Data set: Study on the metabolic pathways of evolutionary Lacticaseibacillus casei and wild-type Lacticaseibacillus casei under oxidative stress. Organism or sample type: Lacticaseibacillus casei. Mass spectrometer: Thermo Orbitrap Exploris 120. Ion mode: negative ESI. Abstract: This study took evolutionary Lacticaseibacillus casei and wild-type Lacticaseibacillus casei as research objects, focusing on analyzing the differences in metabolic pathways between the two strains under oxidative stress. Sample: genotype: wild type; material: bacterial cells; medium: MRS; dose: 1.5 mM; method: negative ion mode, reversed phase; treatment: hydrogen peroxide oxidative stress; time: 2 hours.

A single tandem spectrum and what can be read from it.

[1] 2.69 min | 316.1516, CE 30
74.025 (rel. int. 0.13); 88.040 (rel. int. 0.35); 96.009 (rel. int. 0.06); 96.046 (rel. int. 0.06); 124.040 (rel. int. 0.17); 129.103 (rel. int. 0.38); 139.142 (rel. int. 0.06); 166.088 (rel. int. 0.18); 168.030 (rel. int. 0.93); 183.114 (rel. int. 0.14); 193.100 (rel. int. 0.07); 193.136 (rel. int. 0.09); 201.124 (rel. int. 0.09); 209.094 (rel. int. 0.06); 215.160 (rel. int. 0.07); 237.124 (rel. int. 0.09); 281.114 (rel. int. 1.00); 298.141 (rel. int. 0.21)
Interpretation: The ion is C13H22N3O6-. Class: Polypeptides. Confidence 1.00.
